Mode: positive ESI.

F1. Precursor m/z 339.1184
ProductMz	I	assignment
95.0490	54	C6H7O+
110.0601	55	C6H8NO+
121.0647	61	C8H9O+
124.0758	69	C7H10NO+
126.0551	55	C6H8NO2+
140.0708	58	C7H10NO2+
152.0710	51	C8H10NO2+
184.0976	53	C9H14NO3+
188.1079	52	C12H14NO+
204.1024	97	C12H14NO2+
206.0826	52
232.0971	127	C13H14NO3+
234.0757	67	C12H12NO4+
251.1021	54	C12H15N2O4+
259.1084	67	C14H15N2O3+
261.0884	55
261.1246	51
275.1031	149	C14H15N2O4+
276.0869	60	C14H14NO5+
277.1184	119	C14H17N2O4+
279.0994	97
279.1344	66
293.0818	51
293.1139	177	C14H17N2O5+
294.1011	85
294.1386	115
303.0972	134	C15H15N2O5+
303.1331	96
304.0832	95
304.1221	67
321.0714	59
321.1084	528	C15H17N2O6+
321.1458	320
322.0931	180	C15H16NO7+
322.1374	220
339.1191	999	C15H19N2O7+ (precursor)
Assignment: The ion is C15H19N2O7+. (p = 0.95). Retention time: 86 s.

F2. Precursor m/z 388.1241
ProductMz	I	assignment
149.0601	121	C9H9O2+
173.0963	149	C12H13O+
175.0753	130	C11H11O2+
189.0909	141	C12H13O2+
199.1118	129	C14H15O+
201.0908	120	C13H13O2+
205.0862	130	C12H13O3+
215.0703	150	C13H11O3+
215.1068	123	C14H15O2+
217.0865	217	C13H13O3+
219.1021	127	C13H15O3+
229.0853	157	C14H13O3+
233.0807	168	C13H13O4+
243.0656	121	C14H11O4+
243.1027	189	C15H15O3+
245.0812	143	C14H13O4+
247.0965	146	C14H15O4+
261.0769	241	C14H13O5+
261.1107	170
271.0970	181
275.0901	155
279.0870	217	C14H15O6+
289.0710	251	C15H13O6+
289.1075	444
307.0818	539	C15H15O7+
307.1186	409
317.0660	123	C16H13O7+
317.1021	351
325.0933	424
325.1299	154
335.0761	547	C16H15O8+
335.1130	668
353.0871	999	C16H17O9+
353.1240	692
371.0906	355
371.1408	311
Assignment: Likely formula C16H18O10 ([M+NH4]+, ion C16H22NO10+). (p = 0.94). Retention time: 124 s.

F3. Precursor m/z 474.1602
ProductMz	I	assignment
100.1123	239
201.0913	165	C13H13O2+
209.1644	173
227.1755	729
243.1024	173	C15H15O3+
248.1276	286	C14H18NO3+
248.1647	198	C15H22NO2+
255.1022	167	C16H15O3+
257.0807	163	C15H13O4+
257.1174	164	C16H17O3+
259.0970	171	C15H15O4+
271.0971	240
273.1113	165
285.1119	198	C17H17O4+
287.0914	257
301.1068	234	C17H17O5+
311.0911	197	C18H15O5+
315.0868	168	C17H15O6+
329.1013	268	C18H17O6+
331.1181	226	C18H19O6+
333.0982	248
347.1123	360	C18H19O7+
357.0940	310
357.1341	250
361.0912	225	C18H17O8+
365.1253	215
375.1071	681	C19H19O8+
375.1466	279
379.1010	220
385.0905	169
393.1175	589	C19H21O9+
403.0964	371
403.1485	252	C17H25NO10+•
411.1318	286
421.1093	879
439.1229	999	C20H23O11+
Assignment: The ion is C20H28NO12+. (p = 0.97). Retention time: 171 s.

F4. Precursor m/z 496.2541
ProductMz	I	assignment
83.0492	72	C5H7O+
93.0699	81	C7H9+
95.0492	90	C6H7O+
95.0855	74	C7H11+
107.0855	122	C8H11+
109.0651	94	C7H9O+
119.0857	96	C9H11+
121.1011	88	C9H13+
123.0806	97	C8H11O+
133.1014	75	C10H13+
135.0802	77	C9H11O+
145.1017	107	C11H13+
149.0965	94	C10H13O+
157.1013	72	C12H13+
159.1171	78	C12H15+
165.0910	76	C10H13O2+
171.1170	77	C13H15+
177.0913	73	C11H13O2+
182.1541	999	C11H20NO+
201.1276	78	C14H17O+
215.1075	90	C14H15O2+
281.1539	73
323.1640	76
337.1805	80	C22H25O3+
355.1912	108	C22H27O4+
369.1702	85	C22H25O5+
383.1860	103	C23H27O5+
397.2018	94	C24H29O5+
401.2012	100
415.2174	140
433.2245	76
443.2061	136	C25H31O7+
461.1735	107
461.2258	188
479.1903	78
479.2409	102
Assignment: The ion is C25H38NO9+. (p = 1.00). Retention time: 437 s.

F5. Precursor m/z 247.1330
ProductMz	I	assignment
81.0701	25	C6H9+
105.0702	35	C8H9+
107.0857	26	C8H11+
109.0649	49
119.0855	28	C9H11+
124.0870	224
131.0854	33	C10H11+
133.1011	28	C10H13+
145.1013	62	C11H13+
147.1172	24	C11H15+
149.0598	82	C9H9O2+
157.1016	29	C12H13+
159.0806	46	C11H11O+
159.1171	65	C12H15+
168.0936	29
169.1013	473	C13H13+
171.0805	104	C12H11O+
173.0960	47	C12H13O+
173.1326	36	C13H17+
183.1169	261	C14H15+
187.0756	25	C12H11O2+
187.1118	162	C13H15O+
187.1481	65
189.0914	33	C12H13O2+
189.1269	27	C13H17O+
193.1014	38	C15H13+
196.0881	38
201.1271	69	C14H17O+
205.1223	25	C13H17O2+
205.1584	48
211.1119	999	C15H15O+
215.1057	28
219.1380	46	C14H19O2+
229.1225	355	C15H17O2+
229.1570	53
247.1329	959	C15H19O3+ (precursor)
Assignment: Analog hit: 14-Hydroxy-Parthenolide | C=C1C(=O)OC2C1CCC(CO)=CCCC1(C)OC21 | [M+H]+ | delta -18.0106 | -H2O. 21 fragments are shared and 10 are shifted. That gives C15H19O3+. Treat the relationship as a lead only. Retention time: 510 s.

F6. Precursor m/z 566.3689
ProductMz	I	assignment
79.0543	46	C6H7+
81.0700	56	C6H9+
91.0545	62	C7H7+
93.0701	56	C7H9+
95.0493	59	C6H7O+
95.0857	53	C7H11+
97.0649	36
105.0701	51	C8H9+
107.0857	66	C8H11+
109.0650	40
109.1013	54	C8H13+
117.0696	39
119.0859	76	C9H11+
121.1010	84	C9H13+
131.0858	70	C10H11+
133.1012	126	C10H13+
135.0803	52	C9H11O+
135.1168	48	C10H15+
137.0595	36
137.0966	34
143.0858	35
144.1018	45	C7H14NO2+
145.1014	75	C11H13+
147.1166	92	C11H15+
149.0965	56	C10H13O+
157.1014	59	C12H13+
159.1167	34
161.0966	36
171.1169	70	C13H15+
175.1117	38
189.1279	36
213.1640	102	C16H21+
230.2481	73	C14H32NO+
231.1747	73	C16H23O+
236.1492	39
534.3427	999	C30H48NO7+
Assignment: The ion is C31H52NO8+. (p = 0.99). Retention time: 529 s.

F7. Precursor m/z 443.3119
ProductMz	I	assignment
81.0702	174	C6H9+
85.0649	150	C5H9O+
93.0699	198	C7H9+
95.0493	172	C6H7O+
95.0856	220	C7H11+
105.0700	204	C8H9+
107.0857	261	C8H11+
109.0648	239	C7H9O+
109.1011	177	C8H13+
111.0807	134	C7H11O+
119.0856	194	C9H11+
121.1012	227	C9H13+
123.0805	204	C8H11O+
131.0859	150	C10H11+
133.1012	210	C10H13+
135.0808	211	C9H11O+
145.1012	176	C11H13+
147.1168	142	C11H15+
149.0963	155	C10H13O+
157.1012	159	C12H13+
161.0966	134	C11H13O+
175.1114	145	C12H15O+
187.1118	142	C13H15O+
196.1335	204	C11H18NO2+
210.1493	171	C12H20NO2+
213.1604	200	C11H21N2O2+
214.1442	143	C11H20NO3+
227.1759	597	C12H23N2O2+
228.1601	999	C12H22NO3+
241.1915	260	C13H25N2O2+
242.1754	896	C13H24NO3+
322.1740	482
324.2626	140
390.2376	151
408.2500	310
411.1798	138
Assignment: Likely formula C23H42N2O6 ([M+H]+, ion C23H43N2O6+). (p = 0.94). Retention time: 531 s.

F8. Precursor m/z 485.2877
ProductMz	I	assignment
81.0690	38
83.0846	35
85.1002	46
95.0844	74
97.1001	23
98.9831	59
109.1000	45
123.1167	22
139.0157	21
155.0105	119	C3H8O5P+
173.0213	21	C3H10O6P+
285.2428	62
313.2740	999	C19H37O3+
449.2681	51
449.3139	26
Assignment: Tentative: LPG 16:0 (C22H45O9P, [M+H]+). Class: lysophosphatidylglycerol. Retention time: 572 s.

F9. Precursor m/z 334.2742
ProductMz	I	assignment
79.0545	440	C6H7+
81.0701	456	C6H9+
91.0544	440	C7H7+
93.0700	517	C7H9+
95.0857	572	C7H11+
97.0650	522	C6H9O+
105.0700	510	C8H9+
107.0856	444	C8H11+
109.1013	310	C8H13+
117.0700	674	C9H9+
119.0857	397	C9H11+
120.9567	105
121.1013	312	C9H13+
125.0963	95	C8H13O+
129.0702	220	C10H9+
131.0857	743	C10H11+
133.1013	394	C10H13+
135.1169	146	C10H15+
137.0968	105	C9H13O+
141.0699	192	C11H9+
143.0857	206	C11H11+
145.1014	579	C11H13+
147.1169	233	C11H15+
151.0966	96
155.0858	163	C12H11+
157.1012	162	C12H13+
159.1170	434	C12H15+
161.1322	123	C12H17+
169.1013	391	C13H13+
171.1168	125	C13H15+
173.1325	139	C13H17+
183.1166	175	C14H15+
185.1328	239
187.1483	999	C14H19+
201.1639	136	C15H21+
211.1484	240
Assignment: Likely formula C21H32O2 ([M+NH4]+, ion C21H36NO2+). (p = 0.85). Retention time: 633 s.

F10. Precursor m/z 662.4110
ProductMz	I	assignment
79.0544	56	C6H7+
81.0700	33
83.0857	69	C6H11+
93.0698	58	C7H9+
97.1013	379	C7H13+
107.0856	205	C8H11+
111.0806	52	C7H11O+
115.8605	29
123.9117	40
125.0962	682	C8H13O+
135.0808	198	C9H11O+
153.0913	131	C9H13O2+
157.1013	42	C12H13+
157.1226	61	C9H17O2+
171.1022	56	C9H15O3+
203.1278	359	C10H19O4+
314.7619	50
314.7933	66
443.2642	999	C23H39O8+
613.3596	62	C32H53O11+
Assignment: Likely formula C33H56O12 ([M+NH4]+, ion C33H60NO12+). (p = 0.99). Retention time: 647 s.
Structure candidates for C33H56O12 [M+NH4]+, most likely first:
- COC(=O)CCCCCCCC(=O)OCC(COC(=O)CCCCCCCC(=O)OC)OC(=O)CCCCCCCC(=O)OC (in silico): 0.17
- not listed: 0.83

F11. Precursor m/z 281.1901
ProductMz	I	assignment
95.0857	53	C7H11+
109.1014	198	C8H13+
129.0703	31
133.1030	30
143.0853	41	C11H11+
150.9572	27
157.1014	29
169.1019	34
171.0813	156	C12H11O+
183.1168	34
185.0963	999	C13H13O+
197.0965	67	C14H13O+
199.1119	93	C14H15O+
207.1738	83
211.1124	71	C15H15O+
225.1273	107	C16H17O+
250.9234	27
263.1793	80	C20H23+
281.1900	772	C20H25O+ (precursor)
Assignment: The ion is C20H25O+. (p = 1.00). Retention time: 660 s.

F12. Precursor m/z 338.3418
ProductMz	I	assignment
79.0547	62	C6H7+
81.0701	347	C6H9+
83.0857	459	C6H11+
85.1013	128	C6H13+
86.0602	90	C4H8NO+
93.0700	146	C7H9+
95.0856	367	C7H11+
97.0648	150	C6H9O+
97.1012	528	C7H13+
100.0758	189	C5H10NO+
107.0856	159	C8H11+
109.1012	286	C8H13+
111.0806	155	C7H11O+
111.1171	274	C8H15+
114.0915	169	C6H12NO+
121.1012	200	C9H13+
123.1171	186	C9H15+
125.0963	123	C8H13O+
125.1322	102	C9H17+
128.1072	118	C7H14NO+
135.1168	377	C10H15+
137.1322	79	C10H17+
139.1115	105	C9H15O+
142.1230	95	C8H16NO+
149.1329	252	C11H17+
153.1269	87	C10H17O+
156.1382	75	C9H18NO+
163.1483	134	C12H19+
167.1429	69	C11H19O+
177.1636	76	C13H21+
219.2118	58
254.2478	57	C16H32NO+
303.3050	468	C22H39+
314.8011	82
321.3161	425	C22H41O+
338.3421	999	C22H44NO+ (precursor)
Assignment: Likely formula C22H43NO ([M+H]+, ion C22H44NO+). Class: Fatty Acyls. (p = 0.96). Retention time: 736 s.

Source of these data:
Source given for the study: Ocean Environmental Samples
Acquired on: Q Exactive
Method: Q Exactive
Title: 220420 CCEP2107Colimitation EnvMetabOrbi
Tags: Ocean
